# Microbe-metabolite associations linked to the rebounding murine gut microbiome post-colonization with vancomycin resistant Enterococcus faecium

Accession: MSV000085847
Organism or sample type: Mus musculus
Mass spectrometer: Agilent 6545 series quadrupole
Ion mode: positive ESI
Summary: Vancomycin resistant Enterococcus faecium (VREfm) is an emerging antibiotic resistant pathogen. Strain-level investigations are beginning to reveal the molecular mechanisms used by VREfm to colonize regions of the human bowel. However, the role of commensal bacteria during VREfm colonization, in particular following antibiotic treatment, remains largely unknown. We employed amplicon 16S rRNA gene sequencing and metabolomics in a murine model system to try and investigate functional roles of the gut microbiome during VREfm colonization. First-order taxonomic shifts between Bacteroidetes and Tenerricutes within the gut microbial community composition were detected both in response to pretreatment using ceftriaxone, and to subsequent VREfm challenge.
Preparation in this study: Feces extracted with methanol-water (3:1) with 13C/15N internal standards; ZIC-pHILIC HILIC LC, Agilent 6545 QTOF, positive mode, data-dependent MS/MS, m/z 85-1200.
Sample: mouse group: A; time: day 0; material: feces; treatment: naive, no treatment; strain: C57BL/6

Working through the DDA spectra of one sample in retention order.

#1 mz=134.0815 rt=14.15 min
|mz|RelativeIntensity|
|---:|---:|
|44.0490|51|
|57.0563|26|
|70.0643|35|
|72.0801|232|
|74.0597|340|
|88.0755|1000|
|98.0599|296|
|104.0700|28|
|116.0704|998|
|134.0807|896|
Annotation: Likely formula C5H11NO3 ([M+H]+, ion C5H12NO3+). Likely class: Carboxylic acids and derivatives. Confidence 0.98.
Chance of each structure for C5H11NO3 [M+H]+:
  2-Amino-4-hydroxy-3-methylbutanoic acid, CC(CO)C(N)C(=O)O 6%
  CC(C)(O)C(N)C(=O)O 6%
  CCC(O)C(N)C(=O)O 4%
  something else 84%
Peaks:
  m/z 44.0490 C2H6N+ (loss of C3H6O3)
  m/z 72.0801 C4H10N+ (loss of CH2O3)
  m/z 74.0597 C3H8NO+ (loss of C2H4O2)
  m/z 88.0755 C4H10NO+ (loss of CH2O2)
  m/z 98.0599 C5H8NO+ (loss of 2 H2O)
  m/z 116.0704 C5H10NO2+ (loss of H2O)
  m/z 134.0807 precursor

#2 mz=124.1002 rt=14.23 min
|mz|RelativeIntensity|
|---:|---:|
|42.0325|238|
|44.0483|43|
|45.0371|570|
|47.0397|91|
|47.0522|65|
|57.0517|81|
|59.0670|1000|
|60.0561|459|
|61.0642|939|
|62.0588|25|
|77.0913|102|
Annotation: Unassigned.

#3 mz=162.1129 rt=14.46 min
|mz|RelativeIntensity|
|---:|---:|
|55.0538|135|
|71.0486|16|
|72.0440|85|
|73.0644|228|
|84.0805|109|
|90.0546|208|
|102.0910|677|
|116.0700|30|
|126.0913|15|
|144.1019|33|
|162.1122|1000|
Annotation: Composition C7H16NO3+; not identified further. Likely class: Carboxylic acids and derivatives. Confidence 1.00.
Peaks:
  m/z 55.0538 C4H7+
  m/z 72.0440 C3H6NO+ (loss of C4H10O2)
  m/z 73.0644 C4H9O+ (loss of C3H7NO2)
  m/z 84.0805 C5H10N+ (loss of C2H6O3)
  m/z 90.0546 C3H8NO2+ (loss of C4H8O)
  m/z 102.0910 C5H12NO+ (loss of C2H4O2)
  m/z 116.0700 C5H10NO2+ (loss of C2H6O)
  m/z 144.1019 C7H14NO2+ (loss of H2O)
  m/z 162.1122 precursor

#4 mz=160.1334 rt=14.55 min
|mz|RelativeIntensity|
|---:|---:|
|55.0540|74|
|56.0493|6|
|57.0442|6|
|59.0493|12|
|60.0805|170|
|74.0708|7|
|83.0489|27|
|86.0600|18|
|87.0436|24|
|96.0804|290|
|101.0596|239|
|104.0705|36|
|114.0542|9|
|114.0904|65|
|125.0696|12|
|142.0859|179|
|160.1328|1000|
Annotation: Composition C8H18NO2+; not identified further. Confidence 1.00.
Peaks:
  m/z 55.0540 C4H7+
  m/z 59.0493 C3H7O+
  m/z 60.0805 C3H10N+
  m/z 83.0489 C5H7O+ (loss of C3H11NO)
  m/z 86.0600 C4H8NO+ (loss of C4H10O)
  m/z 87.0436 C4H7O2+ (loss of C4H11N)
  m/z 96.0804 C6H10N+ (loss of C2H8O2)
  m/z 101.0596 C5H9O2+ (loss of C3H9N)
  m/z 104.0705 C4H10NO2+ (loss of C4H8)
  m/z 114.0904 C6H12NO+ (loss of C2H6O)
  m/z 160.1328 precursor

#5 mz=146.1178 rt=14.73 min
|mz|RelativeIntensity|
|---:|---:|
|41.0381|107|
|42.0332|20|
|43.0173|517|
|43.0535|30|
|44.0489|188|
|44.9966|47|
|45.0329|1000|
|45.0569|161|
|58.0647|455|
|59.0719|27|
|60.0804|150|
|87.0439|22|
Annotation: C7H15NO2, seen as [M+H]+. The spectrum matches Deoxycarnitine, O=C([O-])CCC[N+](C)(C)C (MSI level 2).
Peaks:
  m/z 41.0381 C3H5+
  m/z 43.0173 C2H3O+
  m/z 43.0535 C3H7+
  m/z 44.0489 C2H6N+
  m/z 44.9966 CHO2+
  m/z 45.0329 C2H5O+
  m/z 58.0647 C3H8N+ dimethyliminium
  m/z 60.0804 C3H10N+ protonated trimethylamine

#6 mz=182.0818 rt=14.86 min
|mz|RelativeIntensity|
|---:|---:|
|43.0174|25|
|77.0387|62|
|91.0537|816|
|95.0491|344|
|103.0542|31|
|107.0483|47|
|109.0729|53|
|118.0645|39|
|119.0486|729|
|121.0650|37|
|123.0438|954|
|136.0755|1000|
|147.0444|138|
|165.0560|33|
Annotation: Neutral formula C9H11NO3 ([M+H]+); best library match Tyrosine, SMILES NC(Cc1ccc(O)cc1)C(=O)O. Belongs to Carboxylic acids and derivatives.
Peaks:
  m/z 91.0537 C7H7+ benzyl/tropylium
  m/z 95.0491 C6H7O+ (loss of C3H5NO2)
  m/z 103.0542 C8H7+ (loss of CH5NO3)
  m/z 118.0645 C8H8N+ (loss of CH2O2 + H2O)
  m/z 119.0486 C8H7O+ (loss of CH5NO2)
  m/z 123.0438 C7H7O2+ (loss of C2H5NO)
  m/z 136.0755 C8H10NO+ tyrosine immonium
  m/z 147.0444 C9H7O2+ (loss of H2O + NH3)

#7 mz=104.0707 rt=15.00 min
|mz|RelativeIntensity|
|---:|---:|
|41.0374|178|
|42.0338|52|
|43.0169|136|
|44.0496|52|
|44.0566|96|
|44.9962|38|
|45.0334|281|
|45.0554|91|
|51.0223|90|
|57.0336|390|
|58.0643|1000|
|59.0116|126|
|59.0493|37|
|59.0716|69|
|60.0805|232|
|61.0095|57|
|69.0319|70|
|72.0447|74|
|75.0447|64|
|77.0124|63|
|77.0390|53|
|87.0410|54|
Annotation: Likely formula C4H9NO2 ([M+H]+, ion C4H10NO2+). Confidence 0.91.
Chance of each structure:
  3-aminoisobutanoic acid, CC(CN)C(=O)O as [M+H]+ 10%
  carboxy(trimethyl)azanium, C[N+](C)(C)C(=O)O as [M]+ 6%
  gamma-Aminobutyric acid, NCCCC(=O)O as [M+H]+ 4%
  something else 80%
Peaks:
  m/z 42.0338 C2H4N+ (loss of C2H6O2)
  m/z 43.0169 C2H3O+ (loss of C2H7NO)
  m/z 44.0496 C2H6N+ (loss of C2H4O2)
  m/z 45.0334 C2H5O+ (loss of C2H5NO)
  m/z 51.0223 C4H3+ (loss of 2 H2O + NH3)
  m/z 57.0336 C3H5O+ (loss of CH5NO)
  m/z 58.0643 C3H8N+ (loss of CH2O2)
  m/z 59.0116 C2H3O2+ (loss of C2H7N)
  m/z 60.0805 C3H10N+ (loss of CO2)
  m/z 72.0447 C3H6NO+ (loss of CH4O)
  m/z 75.0447 C3H7O2+ (loss of CH3N)

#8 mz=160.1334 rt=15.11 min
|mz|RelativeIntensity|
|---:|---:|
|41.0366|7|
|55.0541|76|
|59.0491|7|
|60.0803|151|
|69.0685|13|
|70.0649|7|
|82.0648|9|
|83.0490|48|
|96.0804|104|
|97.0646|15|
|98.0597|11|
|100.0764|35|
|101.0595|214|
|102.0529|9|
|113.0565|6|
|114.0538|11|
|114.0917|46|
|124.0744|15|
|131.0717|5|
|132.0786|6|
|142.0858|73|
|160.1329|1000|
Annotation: Composition C8H18NO2+; not identified further. Confidence 1.00.
Peaks:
  m/z 55.0541 C4H7+
  m/z 60.0803 C3H10N+
  m/z 82.0648 C5H8N+ (loss of C3H10O2)
  m/z 83.0490 C5H7O+ (loss of C3H11NO)
  m/z 96.0804 C6H10N+ (loss of C2H8O2)
  m/z 97.0646 C6H9O+ (loss of C2H9NO)
  m/z 98.0597 C5H8NO+ (loss of C3H10O)
  m/z 100.0764 C5H10NO+ (loss of C3H8O)
  m/z 101.0595 C5H9O2+ (loss of C3H9N)
  m/z 114.0917 C6H12NO+ (loss of C2H6O)
  m/z 160.1329 precursor

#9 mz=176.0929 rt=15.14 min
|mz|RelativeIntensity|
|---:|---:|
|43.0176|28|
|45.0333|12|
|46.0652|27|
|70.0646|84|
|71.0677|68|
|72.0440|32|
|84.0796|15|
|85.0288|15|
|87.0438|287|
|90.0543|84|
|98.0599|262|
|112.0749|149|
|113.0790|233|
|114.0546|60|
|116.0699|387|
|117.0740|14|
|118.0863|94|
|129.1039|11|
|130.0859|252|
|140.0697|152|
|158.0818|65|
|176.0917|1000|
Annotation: Likely formula C7H13NO4 ([M+H]+, ion C7H14NO4+). Likely class: Carboxylic acids and derivatives. Confidence 0.95.
Chance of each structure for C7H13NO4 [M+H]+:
  Spermidic acid, O=C(O)CCCNCCC(=O)O 48%
  something else 52%
Peaks:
  m/z 43.0176 C2H3O+
  m/z 46.0652 C2H8N+
  m/z 70.0646 C4H8N+
  m/z 72.0440 C3H6NO+
  m/z 87.0438 C4H7O2+ (loss of C3H7NO2)
  m/z 90.0543 C3H8NO2+ (loss of C4H6O2)
  m/z 98.0599 C5H8NO+ (loss of C2H6O3)
  m/z 112.0749 C6H10NO+ (loss of CH2O2 + H2O)
  m/z 114.0546 C5H8NO2+ (loss of C2H6O2)
  m/z 116.0699 C5H10NO2+ (loss of C2H4O2)
  m/z 118.0863 C5H12NO2+ (loss of C2H2O2)
  m/z 130.0859 C6H12NO2+ (loss of CH2O2)
  m/z 140.0697 C7H10NO2+ (loss of 2 H2O)
  m/z 176.0917 precursor

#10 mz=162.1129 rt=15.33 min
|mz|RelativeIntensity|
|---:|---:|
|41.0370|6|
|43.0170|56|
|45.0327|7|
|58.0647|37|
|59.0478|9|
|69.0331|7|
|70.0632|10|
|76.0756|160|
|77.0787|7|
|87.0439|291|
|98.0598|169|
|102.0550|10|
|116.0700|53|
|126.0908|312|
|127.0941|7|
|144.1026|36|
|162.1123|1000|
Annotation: Composition C7H16NO3+; not identified further. Confidence 1.00.
Peaks:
  m/z 43.0170 C2H3O+
  m/z 58.0647 C3H8N+
  m/z 76.0756 C3H10NO+ (loss of C4H6O2)
  m/z 87.0439 C4H7O2+ (loss of C3H9NO)
  m/z 98.0598 C5H8NO+ (loss of C2H8O2)
  m/z 116.0700 C5H10NO2+ (loss of C2H6O)
  m/z 126.0908 C7H12NO+ (loss of 2 H2O)
  m/z 162.1123 precursor

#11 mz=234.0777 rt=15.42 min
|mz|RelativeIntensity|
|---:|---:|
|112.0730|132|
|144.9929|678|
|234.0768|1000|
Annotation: Likely formula C7H17NO4S ([M+Na]+, ion C7H17NNaO4S+). Likely class: Organic sulfonic acids and derivatives. Confidence 0.99.
Chance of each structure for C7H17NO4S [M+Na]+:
  C[N+](C)(CCO)CCCS(=O)(=O)[O-] 54%
  something else 46%
Peaks:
  m/z 112.0730 C4H11NNaO+
  m/z 144.9929 C3H6NaO3S+ (loss of C4H11NO)
  m/z 234.0768 precursor

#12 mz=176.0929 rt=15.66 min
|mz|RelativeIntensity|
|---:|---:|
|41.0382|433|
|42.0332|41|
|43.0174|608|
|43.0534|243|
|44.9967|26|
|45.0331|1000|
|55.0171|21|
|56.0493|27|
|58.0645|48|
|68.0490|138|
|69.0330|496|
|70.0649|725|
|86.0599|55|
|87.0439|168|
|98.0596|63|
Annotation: Likely formula C7H13NO4 ([M+H]+, ion C7H14NO4+). Confidence 0.99.
Chance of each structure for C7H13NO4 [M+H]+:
  Spermidic acid, O=C(O)CCCNCCC(=O)O 22%
  4-[(2-methoxyacetyl)amino]butanoic acid, COCC(=O)NCCCC(=O)O 3%
  something else 75%
Peaks:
  m/z 41.0382 C3H5+
  m/z 42.0332 C2H4N+
  m/z 43.0174 C2H3O+
  m/z 43.0534 C3H7+
  m/z 45.0331 C2H5O+
  m/z 58.0645 C3H8N+
  m/z 68.0490 C4H6N+
  m/z 69.0330 C4H5O+
  m/z 70.0649 C4H8N+
  m/z 86.0599 C4H8NO+ (loss of C3H6O3)
  m/z 87.0439 C4H7O2+ (loss of C3H7NO2)
  m/z 98.0596 C5H8NO+ (loss of C2H6O3)

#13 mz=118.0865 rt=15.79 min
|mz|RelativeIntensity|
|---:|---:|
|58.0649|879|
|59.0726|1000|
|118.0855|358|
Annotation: Composition C5H12NO2+; not identified further. Likely class: Carboxylic acids and derivatives. Confidence 1.00.
Peaks:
  m/z 58.0649 C3H8N+ (loss of C2H4O2)
  m/z 118.0855 precursor

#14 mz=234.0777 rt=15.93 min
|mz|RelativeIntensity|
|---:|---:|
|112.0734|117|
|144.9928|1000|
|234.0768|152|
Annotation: Likely formula C7H17NO4S ([M+Na]+, ion C7H17NNaO4S+). Likely class: Organic sulfonic acids and derivatives. Confidence 0.99.
Chance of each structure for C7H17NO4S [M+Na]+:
  C[N+](C)(CCO)CCCS(=O)(=O)[O-] 54%
  something else 46%
Peaks:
  m/z 112.0734 C4H11NNaO+
  m/z 144.9928 C3H6NaO3S+ (loss of C4H11NO)
  m/z 234.0768 precursor

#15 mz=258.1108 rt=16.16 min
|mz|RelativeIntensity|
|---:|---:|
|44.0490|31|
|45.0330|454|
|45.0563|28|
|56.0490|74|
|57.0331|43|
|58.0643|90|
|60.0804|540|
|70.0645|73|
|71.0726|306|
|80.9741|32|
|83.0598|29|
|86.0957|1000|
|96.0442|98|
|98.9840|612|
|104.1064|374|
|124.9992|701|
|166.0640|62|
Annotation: [M+H]+ of Glycero-3-phosphocholine (C8H20NO6P); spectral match. C[N+](C)(C)CCOP(=O)([O-])OCC(O)CO Regioisomers cannot be ruled out by MS2. (Lipids and lipid-like molecules / Glycerophospholipids).
Peaks:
  m/z 44.0490 C2H6N+
  m/z 45.0330 C2H5O+
  m/z 56.0490 C3H6N+
  m/z 57.0331 C3H5O+
  m/z 58.0643 C3H8N+ dimethyliminium
  m/z 60.0804 C3H10N+ protonated trimethylamine
  m/z 70.0645 C4H8N+
  m/z 80.9741 H2O3P+
  m/z 86.0957 C5H12N+
  m/z 98.9840 H4O4P+
  m/z 104.1064 C5H14NO+ choline
  m/z 124.9992 C2H6O4P+

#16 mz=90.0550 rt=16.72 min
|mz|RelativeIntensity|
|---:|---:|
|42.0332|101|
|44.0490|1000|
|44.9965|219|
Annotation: Composition C3H8NO2+; not identified further. Likely class: Carboxylic acids and derivatives. Possibly formed in the source. Confidence 1.00.
Peaks:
  m/z 42.0332 C2H4N+ (loss of CH4O2)
  m/z 44.0490 C2H6N+ (loss of CH2O2)
  m/z 44.9965 CHO2+ (loss of C2H7N)

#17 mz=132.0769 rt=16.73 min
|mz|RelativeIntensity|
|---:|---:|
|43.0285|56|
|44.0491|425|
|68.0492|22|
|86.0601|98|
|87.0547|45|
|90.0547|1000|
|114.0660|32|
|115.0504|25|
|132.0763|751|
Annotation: C4H9N3O2, seen as [M+H]+. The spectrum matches Creatine, CN(CC(=O)O)C(=N)N (MSI level 2).
Peaks:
  m/z 44.0491 C2H6N+ (loss of C2H4N2O2)
  m/z 87.0547 C3H7N2O+ (loss of CH3NO)
  m/z 90.0547 C3H8NO2+ (loss of CH2N2)
  m/z 114.0660 C4H8N3O+ (loss of H2O)
  m/z 115.0504 C4H7N2O2+ (loss of NH3)
  m/z 132.0763 precursor

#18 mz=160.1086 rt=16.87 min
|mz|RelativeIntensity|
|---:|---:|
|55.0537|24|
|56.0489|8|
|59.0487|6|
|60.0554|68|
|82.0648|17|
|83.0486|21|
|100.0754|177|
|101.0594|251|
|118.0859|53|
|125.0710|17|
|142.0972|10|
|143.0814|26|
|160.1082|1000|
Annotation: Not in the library, but it fragments like 4-guanidinobutanoic acid (N=C(N)NCCCC(=O)O) offset by +14.0157 = +CH2. Likely C6H13N3O2, observed as [M+H]+. Suggests one more CH2 (methylated form or homolog). The formula is firmer than the structure.
Peaks:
  m/z 55.0537 C4H7+
  m/z 56.0489 C3H6N+
  m/z 59.0487 C3H7O+
  m/z 82.0648 C5H8N+ (loss of CH6N2O2)
  m/z 83.0486 C5H7O+ (loss of CH7N3O)
  m/z 100.0754 C5H10NO+ (loss of CH4N2O)
  m/z 101.0594 C5H9O2+ (loss of CH5N3)
  m/z 118.0859 C5H12NO2+ (loss of CH2N2)
  m/z 125.0710 C6H9N2O+ (loss of H2O + NH3)
  m/z 142.0972 C6H12N3O+ (loss of H2O)
  m/z 143.0814 C6H11N2O2+ (loss of NH3)
  m/z 160.1082 precursor

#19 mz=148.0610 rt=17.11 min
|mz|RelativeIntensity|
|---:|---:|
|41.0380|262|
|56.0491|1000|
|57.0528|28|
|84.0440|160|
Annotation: C5H9NO4, seen as [M+H]+; assigned to glutamic acid, NC(CCC(=O)O)C(=O)O. Likely class: Carboxylic acids and derivatives. Confidence 0.92.
Chance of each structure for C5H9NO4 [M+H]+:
  glutamic acid, NC(CCC(=O)O)C(=O)O 92%
  something else 8%
Peaks:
  m/z 41.0380 C3H5+
  m/z 56.0491 C3H6N+ (loss of C2H4O4)
  m/z 84.0440 C4H6NO+ (loss of CH2O2 + H2O)

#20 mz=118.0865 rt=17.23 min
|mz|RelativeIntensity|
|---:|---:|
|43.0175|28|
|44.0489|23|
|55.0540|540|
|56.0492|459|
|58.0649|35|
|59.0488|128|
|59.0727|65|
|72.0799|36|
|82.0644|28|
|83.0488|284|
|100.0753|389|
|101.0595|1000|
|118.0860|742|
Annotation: Formula C5H11NO2, ion [M+H]+. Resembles 5-aminopentanoate (NCCCCC(=O)O) but not peak for peak; possibly an isomer. Could also be 3-Amino-2,2-dimethylpropanoic acid (CC(C)(CN)C(=O)O). Compound class: Organic acids and derivatives > Carboxylic acids and derivatives.
Peaks:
  m/z 43.0175 C2H3O+ (loss of C3H9NO)
  m/z 44.0489 C2H6N+ (loss of C3H6O2)
  m/z 55.0540 C4H7+ (loss of CH5NO2)
  m/z 56.0492 C3H6N+ (loss of C2H6O2)
  m/z 59.0488 C3H7O+ (loss of C2H5NO)
  m/z 72.0799 C4H10N+ (loss of CH2O2)
  m/z 82.0644 C5H8N+ (loss of 2 H2O)
  m/z 83.0488 C5H7O+ (loss of H2O + NH3)
  m/z 100.0753 C5H10NO+ (loss of H2O)
  m/z 101.0595 C5H9O2+ (loss of NH3)
  m/z 118.0860 precursor

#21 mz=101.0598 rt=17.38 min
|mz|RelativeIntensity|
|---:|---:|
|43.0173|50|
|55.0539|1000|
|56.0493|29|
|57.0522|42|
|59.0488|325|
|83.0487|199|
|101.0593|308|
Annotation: Likely formula C5H8O2 ([M+H]+, ion C5H9O2+). Confidence 0.99.
Chance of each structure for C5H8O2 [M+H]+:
  5-valerolactone, O=C1CCCCO1 44%
  Gamma-Valerolactone, CC1CCC(=O)O1 5%
  something else 51%
Peaks:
  m/z 43.0173 C2H3O+ (loss of C3H6O)
  m/z 55.0539 C4H7+ (loss of CH2O2)
  m/z 59.0488 C3H7O+ (loss of C2H2O)
  m/z 83.0487 C5H7O+ (loss of H2O)
  m/z 101.0593 precursor

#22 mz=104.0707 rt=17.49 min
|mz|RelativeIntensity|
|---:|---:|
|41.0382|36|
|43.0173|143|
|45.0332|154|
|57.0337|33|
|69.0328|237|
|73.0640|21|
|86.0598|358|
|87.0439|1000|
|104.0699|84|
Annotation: [M+H]+, C4H9NO2, NCCCC(=O)O, gamma-Aminobutyric acid [level 2]. (Carboxylic acids and derivatives).
Peaks:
  m/z 41.0382 C3H5+ (loss of CH5NO2)
  m/z 43.0173 C2H3O+ (loss of C2H7NO)
  m/z 45.0332 C2H5O+ (loss of C2H5NO)
  m/z 69.0328 C4H5O+ (loss of H2O + NH3)
  m/z 86.0598 C4H8NO+ (loss of H2O)
  m/z 87.0439 C4H7O2+ (loss of NH3)
  m/z 104.0699 precursor

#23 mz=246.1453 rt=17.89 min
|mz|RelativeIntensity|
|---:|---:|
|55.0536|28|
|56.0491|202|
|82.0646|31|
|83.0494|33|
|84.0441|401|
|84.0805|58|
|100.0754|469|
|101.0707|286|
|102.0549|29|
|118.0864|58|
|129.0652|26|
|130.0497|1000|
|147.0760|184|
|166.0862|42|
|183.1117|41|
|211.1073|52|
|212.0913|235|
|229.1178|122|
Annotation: Likely formula C10H19N3O4 ([M+H]+, ion C10H20N3O4+). Likely class: Carboxylic acids and derivatives. Confidence 1.00.
Chance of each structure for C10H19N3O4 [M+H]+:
  5-amino-2-(5-aminopentanoylamino)-5-oxopentanoic acid, NCCCCC(=O)NC(CCC(N)=O)C(=O)O (in silico) 20%
  something else 80%
Peaks:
  m/z 56.0491 C3H6N+
  m/z 84.0441 C4H6NO+
  m/z 84.0805 C5H10N+
  m/z 100.0754 C5H10NO+
  m/z 101.0707 C4H9N2O+
  m/z 118.0864 C5H12NO2+
  m/z 130.0497 C5H8NO3+
  m/z 147.0760 C5H11N2O3+ (loss of C5H9NO)
  m/z 166.0862 C9H12NO2+ (loss of CH8N2O2)
  m/z 183.1117 C9H15N2O2+ (loss of CH5NO2)
  m/z 211.1073 C10H15N2O3+ (loss of H2O + NH3)
  m/z 229.1178 C10H17N2O4+ (loss of NH3)

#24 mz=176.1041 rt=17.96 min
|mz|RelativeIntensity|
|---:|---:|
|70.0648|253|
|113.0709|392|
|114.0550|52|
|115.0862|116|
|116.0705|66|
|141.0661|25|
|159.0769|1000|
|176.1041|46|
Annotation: C6H13N3O3, seen as [M+H]+. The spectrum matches Citrulline, NC(=O)NCCCC(N)C(=O)O (MSI level 2). (Carboxylic acids and derivatives).
Peaks:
  m/z 70.0648 C4H8N+
  m/z 113.0709 C5H9N2O+ (loss of CH5NO2)
  m/z 114.0550 C5H8NO2+ (loss of CH6N2O)
  m/z 115.0862 C5H11N2O+ (loss of CH3NO2)
  m/z 116.0705 C5H10NO2+ (loss of CH4N2O)
  m/z 141.0661 C6H9N2O2+ (loss of H2O + NH3)
  m/z 159.0769 C6H11N2O3+ (loss of NH3)
  m/z 176.1041 precursor

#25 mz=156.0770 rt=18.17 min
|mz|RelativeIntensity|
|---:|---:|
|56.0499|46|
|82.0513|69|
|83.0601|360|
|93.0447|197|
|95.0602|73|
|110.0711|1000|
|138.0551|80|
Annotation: Neutral formula C6H9N3O2 ([M+H]+); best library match histidine, SMILES NC(Cc1c[nH]cn1)C(=O)O. Stereochemistry is not determined. (Carboxylic acids and derivatives).
Peaks:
  m/z 56.0499 C3H6N+
  m/z 83.0601 C4H7N2+ (loss of C2H3NO2)
  m/z 93.0447 C5H5N2+ (loss of CH5NO2)
  m/z 95.0602 C5H7N2+ (loss of CH3NO2)
  m/z 110.0711 C5H8N3+ histidine immonium
